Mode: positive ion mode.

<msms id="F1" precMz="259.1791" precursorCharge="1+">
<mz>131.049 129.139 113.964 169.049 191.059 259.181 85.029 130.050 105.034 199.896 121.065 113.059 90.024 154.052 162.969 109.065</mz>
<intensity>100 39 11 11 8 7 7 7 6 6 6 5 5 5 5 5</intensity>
<ann>"C9H7O+" "C7H17N2+" "" "" "" "C16H23N2O+ (precursor)" "" "" "C7H5O+" "" "C8H9O+" "" "" "" "" "C7H9O+"</ann>
</msms>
Likely formula C16H22N2O ([M+H]+, ion C16H23N2O+). Class: Cinnamic acids and derivatives. Estimated probability 0.94. RT 5.4 min.
Candidates for C16H22N2O [M+H]+, with the chance of each: CC1CN(C(=O)C=Cc2ccccc2)C(C)CN1C 0.41; N-methyl-N-(1-methylpiperidin-4-yl)-3-phenylprop-2-enamide, CN1CCC(N(C)C(=O)C=Cc2ccccc2)CC1 0.06; 3-phenyl-1-(4-propylpiperazin-1-yl)prop-2-en-1-one, CCCN1CCN(C(=O)C=Cc2ccccc2)CC1 0.06; 3-phenyl-N-propyl-N-pyrrolidin-3-ylprop-2-enamide, CCCN(C(=O)C=Cc1ccccc1)C1CCNC1 0.03; other 0.44

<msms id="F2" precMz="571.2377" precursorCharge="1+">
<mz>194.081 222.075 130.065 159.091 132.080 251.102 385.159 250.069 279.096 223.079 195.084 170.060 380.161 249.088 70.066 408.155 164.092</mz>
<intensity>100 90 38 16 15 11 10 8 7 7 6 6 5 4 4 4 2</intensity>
<ann>"C10H12NO3+" "C11H12NO4+" "C9H8N+" "C10H11N2+" "C9H10N+" "C12H15N2O4+" "C17H25N2O8+" "" "C13H15N2O5+" "" "" "C11H8NO+" "C21H22N3O4+" "C12H13N2O4+" "" "" ""</ann>
</msms>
Likely formula C28H34N4O9 ([M+H]+, ion C28H35N4O9+). Class: Carboxylic acids and derivatives. Estimated probability 0.95. RT 7.4 min.
Candidates for C28H34N4O9 [M+H]+, with the chance of each: TMC-2A, COc1c(O)cc2c(c1O)CN(C(=O)C(N)Cc1c[nH]c3ccccc13)C(C(=O)NC(CC(CO)CO)C(=O)O)C2 0.50; COc1cc2c(c(O)c1O)CC(C(=O)NC(CC(CO)CO)C(=O)O)N(C(=O)C(N)Cc1c[nH]c3ccccc13)C2 (in silico) 0.04; other 0.46

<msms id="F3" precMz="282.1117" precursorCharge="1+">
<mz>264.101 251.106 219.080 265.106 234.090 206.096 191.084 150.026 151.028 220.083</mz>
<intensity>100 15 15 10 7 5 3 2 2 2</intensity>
<ann>"C17H14NO2+ (H2O lost)" "" "C16H11O+ (CH5NO2 lost)" "" "C16H12NO+ (CH4O2 lost)" "C15H12N+ (C2H4O3 lost)" "" "" "" ""</ann>
</msms>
Likely formula C17H15NO3 ([M+H]+, ion C17H16NO3+). Estimated probability 0.95. RT 7.3 min.
Candidates for C17H15NO3 [M+H]+, with the chance of each: Noroliveroline, OC1c2ccccc2-c2c3c(cc4c2C1NCC4)OCO3 0.22; ON1CCc2cc3c(c4c2C1Cc1ccccc1-4)OCO3 (in silico) 0.07; CC1(O)c2ccccc2C2NC(=O)OC2c2ccccc21 0.06; OC(c1ccccc1)C1NC=Cc2cc3c(cc21)OCO3 (in silico) 0.03; other 0.62

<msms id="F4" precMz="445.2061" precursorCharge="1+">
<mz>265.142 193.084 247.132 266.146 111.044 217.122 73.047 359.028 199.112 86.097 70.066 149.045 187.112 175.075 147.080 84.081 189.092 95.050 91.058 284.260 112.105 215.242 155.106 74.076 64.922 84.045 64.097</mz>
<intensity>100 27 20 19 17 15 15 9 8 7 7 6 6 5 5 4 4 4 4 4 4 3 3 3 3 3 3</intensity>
<ann>"C15H21O4+" "" "C15H19O3+" "" "C6H7O2+" "C14H17O2+" "" "" "C14H15O+" "" "" "" "C13H15O+" "" "" "" "" "" "" "" "" "" "C9H15O2+" "" "" "" ""</ann>
</msms>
C21H32O10, [M+H]+: CC(C=CC1(O)C2(C)COC1(C)CC(OC1OC(CO)C(O)C(O)C1O)C2)=CC(=O)O or an isomer (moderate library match). Compound class: Lipids and lipid-like molecules > Prenol lipids. RT 7.3 min.

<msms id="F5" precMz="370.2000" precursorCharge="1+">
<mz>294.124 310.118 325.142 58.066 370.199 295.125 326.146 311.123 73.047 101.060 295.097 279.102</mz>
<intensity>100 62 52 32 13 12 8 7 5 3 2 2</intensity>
<ann>"C19H18O3+•" "C19H18O4+•" "C20H21O4+ (C2H7N lost)" "C3H8N+" "C22H28NO4+ (precursor)" "" "" "" "" "" "" ""</ann>
</msms>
Likely formula C22H28NO4 ([M]+, ion C22H28NO4+). Class: 6,6a-secoaporphines. Estimated probability 0.71. RT 7.4 min.
Candidates, with the chance of each: COc1cc2ccc3c(CCN(C)C)cc(OC)c(OC)c3c2cc1OC as [M+H]+ 0.07; N-Methylglaucine, COc1cc2c(cc1OC)-c1c(OC)c(OC)cc3c1C(C2)[N+](C)(C)CC3 as [M]+ 0.06; O,O'-Dimethylmagnoflorine, COc1ccc2c(c1OC)-c1c(OC)c(OC)cc3c1C(C2)[N+](C)(C)CC3 as [M]+ 0.04; other 0.83

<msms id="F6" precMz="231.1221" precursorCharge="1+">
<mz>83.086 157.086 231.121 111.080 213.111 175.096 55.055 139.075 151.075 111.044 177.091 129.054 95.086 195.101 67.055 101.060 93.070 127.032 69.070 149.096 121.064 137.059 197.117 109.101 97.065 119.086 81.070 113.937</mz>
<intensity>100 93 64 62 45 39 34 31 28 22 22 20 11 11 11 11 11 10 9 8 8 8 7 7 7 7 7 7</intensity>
<ann>"C6H11+" "C8H13O3+ (C3H6O2 lost)" "C11H19O5+ (precursor)" "C7H11O+" "C11H17O4+ (H2O lost)" "C8H15O4+ (C3H4O lost)" "C4H7+" "C8H11O2+ (C3H8O3 lost)" "C9H11O2+ (C2H8O3 lost)" "C6H7O2+" "C11H13O2+ (3 H2O lost)" "C6H9O3+" "C7H11+" "C11H15O3+ (2 H2O lost)" "C5H7+" "C5H9O2+" "C7H9+" "" "C5H9+" "C10H13O+ (CH6O4 lost)" "C8H9O+" "C8H9O2+ (C3H10O3 lost)" "" "C8H13+" "C6H9O+" "C9H11+" "C6H9+" ""</ann>
</msms>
Composition C11H19O5+; not identified further. Estimated probability 0.99. RT 7.4 min.
Candidates for C11H18O5 [M+H]+, with the chance of each: 8-(oxiran-2-ylmethoxy)-8-oxooctanoic acid, O=C(O)CCCCCCC(=O)OCC1CO1 0.15; other 0.85

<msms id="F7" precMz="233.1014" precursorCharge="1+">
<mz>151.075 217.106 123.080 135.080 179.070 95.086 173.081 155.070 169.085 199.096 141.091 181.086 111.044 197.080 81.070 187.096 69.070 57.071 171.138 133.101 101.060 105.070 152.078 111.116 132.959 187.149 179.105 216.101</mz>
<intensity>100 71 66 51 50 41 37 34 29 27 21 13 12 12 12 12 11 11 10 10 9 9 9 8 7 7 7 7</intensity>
<ann>"C9H11O2+ (CH6O4 lost)" "" "C8H11O+" "C9H11O+ (CH6O5 lost)" "C10H11O3+ (3 H2O lost)" "C7H11+" "C8H13O4+ (C2H4O2 lost)" "C8H11O3+ (C2H6O3 lost)" "C9H13O3+ (CH2O2 + H2O lost)" "" "C8H13O2+ (C2H4O4 lost)" "" "C6H7O2+" "C10H13O4+ (2 H2O lost)" "C6H9+" "C9H15O4+ (CH2O2 lost)" "C5H9+" "C4H9+" "" "" "C5H9O2+" "C8H9+" "" "C8H15+" "" "" "" ""</ann>
</msms>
Likely formula C10H16O6 ([M+H]+, ion C10H17O6+). Estimated probability 0.93. RT 7.3 min.

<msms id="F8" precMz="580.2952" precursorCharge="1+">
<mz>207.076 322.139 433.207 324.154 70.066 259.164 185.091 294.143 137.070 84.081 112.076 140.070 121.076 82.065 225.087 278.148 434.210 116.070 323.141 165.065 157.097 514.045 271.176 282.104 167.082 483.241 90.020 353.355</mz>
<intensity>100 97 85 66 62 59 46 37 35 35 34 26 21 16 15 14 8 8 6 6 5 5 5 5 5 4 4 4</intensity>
<ann>"C10H11N2O3+" "C15H20N3O5+" "C21H29N4O6+" "C15H22N3O5+" "C4H8N+" "C12H23N2O4+" "C8H13N2O3+" "" "C7H9N2O+" "C5H10N+" "C6H10NO+" "C7H10NO2+" "C7H9N2+" "C5H8N+" "C10H13N2O4+" "" "" "C5H10NO2+" "" "C8H9N2O2+" "C7H13N2O2+" "" "C12H23N4O3+" "C7H16N5O7+" "C8H11N2O2+" "" "" ""</ann>
</msms>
Likely formula C27H41N5O9 ([M+H]+, ion C27H42N5O9+). Estimated probability 0.90. RT 6.8 min.

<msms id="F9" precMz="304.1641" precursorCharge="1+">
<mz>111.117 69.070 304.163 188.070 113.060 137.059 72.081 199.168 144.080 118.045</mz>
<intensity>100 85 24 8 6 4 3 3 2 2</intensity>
<ann>"C8H15+" "C5H9+" "C16H22N3O3+ (precursor)" "C11H10NO2+" "C6H9O2+" "" "" "" "" ""</ann>
</msms>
Formula only (level 4): C16H21N3O3, [M+H]+. RT 5.7 min.

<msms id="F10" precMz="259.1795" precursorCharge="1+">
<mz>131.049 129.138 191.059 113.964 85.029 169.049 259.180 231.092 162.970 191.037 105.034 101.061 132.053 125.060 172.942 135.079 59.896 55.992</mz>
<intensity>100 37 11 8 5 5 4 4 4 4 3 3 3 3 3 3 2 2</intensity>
<ann>"C9H7O+" "C7H17N2+" "" "" "" "" "C16H23N2O+ (precursor)" "" "" "" "" "" "" "" "" "" "" ""</ann>
</msms>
Likely formula C16H22N2O ([M+H]+, ion C16H23N2O+). Estimated probability 0.95. RT 5.8 min.
Candidates for C16H22N2O [M+H]+, with the chance of each: CC1CN(C(=O)C=Cc2ccccc2)C(C)CN1C 0.41; N-methyl-N-(1-methylpiperidin-4-yl)-3-phenylprop-2-enamide, CN1CCC(N(C)C(=O)C=Cc2ccccc2)CC1 0.06; 3-phenyl-1-(4-propylpiperazin-1-yl)prop-2-en-1-one, CCCN1CCN(C(=O)C=Cc2ccccc2)CC1 0.06; 3-phenyl-N-propyl-N-pyrrolidin-3-ylprop-2-enamide, CCCN(C(=O)C=Cc1ccccc1)C1CCNC1 0.03; other 0.44

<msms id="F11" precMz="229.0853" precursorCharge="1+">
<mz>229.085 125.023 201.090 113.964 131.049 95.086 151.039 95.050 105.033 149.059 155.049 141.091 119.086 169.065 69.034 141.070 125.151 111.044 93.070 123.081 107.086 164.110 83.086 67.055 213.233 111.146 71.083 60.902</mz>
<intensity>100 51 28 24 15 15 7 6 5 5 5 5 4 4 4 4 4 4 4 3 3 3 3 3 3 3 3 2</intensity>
<ann>"C14H13O3+ (precursor)" "C6H5O3+" "C13H13O2+ (CO lost)" "" "C9H7O+ (C5H6O2 lost)" "" "C8H7O3+ (C6H6 lost)" "C6H7O+" "C7H5O+" "C9H9O2+ (C5H4O lost)" "C11H7O+ (C3H6O2 lost)" "" "" "C12H9O+ (C2H4O2 lost)" "C4H5O+" "C11H9+ (C3H4O3 lost)" "" "C6H7O2+" "C7H9+" "" "" "" "" "C5H7+" "" "" "" ""</ann>
</msms>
Composition C14H13O3+; not identified further. Estimated probability 1.00. RT 5.1 min.

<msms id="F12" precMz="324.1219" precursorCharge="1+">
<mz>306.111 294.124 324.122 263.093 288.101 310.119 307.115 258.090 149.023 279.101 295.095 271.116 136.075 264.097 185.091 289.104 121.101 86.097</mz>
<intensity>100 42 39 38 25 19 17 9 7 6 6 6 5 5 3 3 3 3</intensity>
<ann>"C19H16NO3+ (H2O lost)" "" "C19H18NO4+ (precursor)" "C17H13NO2+•" "C19H14NO2+ (2 H2O lost)" "" "" "C18H12NO+ (CH6O3 lost)" "C8H5O3+" "C18H15O3+ (CH3NO lost)" "C18H15O4+ (CH3N lost)" "" "C8H10NO+" "" "" "" "" ""</ann>
</msms>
Composition C19H18NO4+; not identified further. Estimated probability 0.98. RT 7.4 min.

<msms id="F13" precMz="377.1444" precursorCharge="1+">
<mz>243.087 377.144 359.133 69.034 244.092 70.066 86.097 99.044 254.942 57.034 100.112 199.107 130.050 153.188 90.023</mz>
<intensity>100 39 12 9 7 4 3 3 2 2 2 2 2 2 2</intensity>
<ann>"" "C17H21N4O6+ (precursor)" "C17H19N4O5+ (H2O lost)" "C4H5O+" "" "" "" "C5H7O2+" "" "C3H5O+" "" "" "" "" ""</ann>
</msms>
Level 3: C17H20N4O6 | [M+H]+ | Riboflavin or isomer | Cc1cc2nc3c(O)nc(=O)nc-3n(CC(O)C(O)C(O)CO)c2cc1C. Compound class: Organoheterocyclic compounds > Pteridines and derivatives. RT 7.1 min.

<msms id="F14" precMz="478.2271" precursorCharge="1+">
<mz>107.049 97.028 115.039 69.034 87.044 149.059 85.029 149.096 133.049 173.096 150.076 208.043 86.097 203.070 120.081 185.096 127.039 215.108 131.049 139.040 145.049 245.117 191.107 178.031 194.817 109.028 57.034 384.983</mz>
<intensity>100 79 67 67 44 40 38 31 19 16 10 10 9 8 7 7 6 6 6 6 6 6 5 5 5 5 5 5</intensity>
<ann>"C7H7O+" "C5H5O2+" "C5H7O3+" "C4H5O+" "C4H7O2+" "C9H9O2+" "C4H5O2+" "C10H13O+" "C5H9O4+" "C12H13O+" "C5H12NO4+" "" "" "C12H11O3+" "" "C13H13O+" "C6H7O3+" "" "C9H7O+" "" "C6H9O4+" "C15H17O3+" "C12H15O2+" "" "" "C6H5O2+" "C3H5O+" ""</ann>
</msms>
Composition C21H36NO11+; not identified further. Class: Fatty Acyls. Estimated probability 0.99. RT 7.4 min.

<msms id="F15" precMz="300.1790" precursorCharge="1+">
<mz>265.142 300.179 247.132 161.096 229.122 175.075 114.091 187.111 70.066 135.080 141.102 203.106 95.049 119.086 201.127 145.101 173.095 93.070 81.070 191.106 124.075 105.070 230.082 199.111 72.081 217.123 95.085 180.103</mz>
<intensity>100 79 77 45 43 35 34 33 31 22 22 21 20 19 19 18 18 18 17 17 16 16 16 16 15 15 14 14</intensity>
<ann>"C15H21O4+ (H2O + NH3 lost)" "C15H26NO5+ (precursor)" "C15H19O3+ (2 H2O + NH3 lost)" "C11H13O+" "C15H17O2+ (H9NO3 lost)" "" "" "C13H15O+" "" "C9H11O+" "" "C13H15O2+ (C2H11NO3 lost)" "C6H7O+" "C9H11+" "C14H17O+ (CH9NO4 lost)" "C11H13+" "C12H13O+" "C7H9+" "C6H9+" "C12H15O2+" "" "C8H9+" "" "C14H15O+" "" "C14H17O2+ (CH9NO3 lost)" "C7H11+" ""</ann>
</msms>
Composition C15H26NO5+; not identified further. Estimated probability 1.00. RT 7.4 min.

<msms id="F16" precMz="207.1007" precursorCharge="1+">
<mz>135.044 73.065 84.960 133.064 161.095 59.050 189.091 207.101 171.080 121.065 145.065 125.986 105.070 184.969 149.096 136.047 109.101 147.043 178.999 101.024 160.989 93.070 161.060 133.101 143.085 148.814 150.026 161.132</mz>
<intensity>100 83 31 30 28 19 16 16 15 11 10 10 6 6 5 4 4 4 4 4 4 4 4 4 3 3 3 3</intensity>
<ann>"C8H7O2+ (C4H8O lost)" "C4H9O+" "" "C9H9O+ (C3H6O2 lost)" "C11H13O+ (CH2O2 lost)" "C3H7O+" "C12H13O2+ (H2O lost)" "C12H15O3+ (precursor)" "C12H11O+ (2 H2O lost)" "C8H9O+ (C4H6O2 lost)" "C10H9O+ (C2H6O2 lost)" "" "C8H9+" "" "C10H13O+ (C2H2O2 lost)" "" "C8H13+ (C4H2O3 lost)" "C9H7O2+ (C3H8O lost)" "" "" "" "" "" "" "" "" "" ""</ann>
</msms>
Composition C12H15O3+; not identified further. Estimated probability 1.00. RT 7.3 min.

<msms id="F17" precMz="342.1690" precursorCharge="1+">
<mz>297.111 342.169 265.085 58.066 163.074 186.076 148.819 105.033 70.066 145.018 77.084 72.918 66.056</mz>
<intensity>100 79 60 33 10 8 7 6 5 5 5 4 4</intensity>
<ann>"C18H17O4+ (C2H7N lost)" "C20H24NO4+ (precursor)" "C17H13O3+ (C3H11NO lost)" "C3H8N+" "C10H11O2+" "C8H12NO4+" "" "C7H5O+" "C4H8N+" "" "" "" ""</ann>
</msms>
Composition C20H24NO4+; not identified further. Class: Aporphines. Estimated probability 1.00. RT 5.6 min.

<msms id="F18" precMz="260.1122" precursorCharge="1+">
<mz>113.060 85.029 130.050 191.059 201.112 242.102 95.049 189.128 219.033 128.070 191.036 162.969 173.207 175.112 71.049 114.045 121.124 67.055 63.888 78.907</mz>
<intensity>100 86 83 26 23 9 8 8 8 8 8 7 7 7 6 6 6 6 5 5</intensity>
<ann>"C6H9O2+" "C4H5O2+" "C5H8NO3+" "" "C10H17O4+ (CHNO2 lost)" "C11H16NO5+ (H2O lost)" "C6H7O+" "" "" "C6H10NO2+" "" "" "" "" "C4H7O+" "" "" "C5H7+" "" ""</ann>
</msms>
Composition C11H18NO6+; not identified further. Class: Carboxylic acids and derivatives. Estimated probability 0.99. RT 4.8 min.
Candidates for C11H17NO6 [M+H]+, with the chance of each: CC(=O)CCCC(=O)NC(CCC(=O)O)C(=O)O (in silico) 0.06; CC(=CC(=O)NC(CCC(=O)O)C(=O)O)CCO (in silico) 0.06; other 0.88

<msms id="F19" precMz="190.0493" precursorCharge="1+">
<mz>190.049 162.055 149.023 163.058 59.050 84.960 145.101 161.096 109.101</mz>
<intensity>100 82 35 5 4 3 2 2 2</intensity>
<ann>"C10H8NO3+ (precursor)" "C9H8NO2+ (CO lost)" "C8H5O3+ (C2H3N lost)" "" "" "" "" "" ""</ann>
</msms>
Composition C10H8NO3+; not identified further. Estimated probability 1.00. RT 7.3 min.

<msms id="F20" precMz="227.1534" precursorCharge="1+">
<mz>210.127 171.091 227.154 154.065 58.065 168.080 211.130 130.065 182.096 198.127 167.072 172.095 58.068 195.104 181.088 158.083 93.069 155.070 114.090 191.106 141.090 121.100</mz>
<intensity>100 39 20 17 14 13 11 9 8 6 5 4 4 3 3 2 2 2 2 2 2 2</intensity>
<ann>"C15H16N+ (NH3 lost)" "C11H11N2+ (C4H8 lost)" "C15H19N2+ (precursor)" "C11H8N+ (C4H11N lost)" "C3H8N+" "C12H10N+ (C3H9N lost)" "" "C9H8N+ (C6H11N lost)" "C13H12N+ (C2H7N lost)" "C14H16N+ (CH3N lost)" "" "" "" "" "" "" "" "" "" "" "" ""</ann>
</msms>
Likely formula C15H18N2 ([M+H]+, ion C15H19N2+). Estimated probability 0.97. RT 7.4 min.
Candidates for C15H18N2 [M+H]+, with the chance of each: CC(C)=CC1NCCc2c[nH]c3cccc1c23 0.16; other 0.84

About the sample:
The study covers: Bacteria, Fungi
Mass spectrometer: Q Exactive Plus
Material: building material coupon swab
Setting: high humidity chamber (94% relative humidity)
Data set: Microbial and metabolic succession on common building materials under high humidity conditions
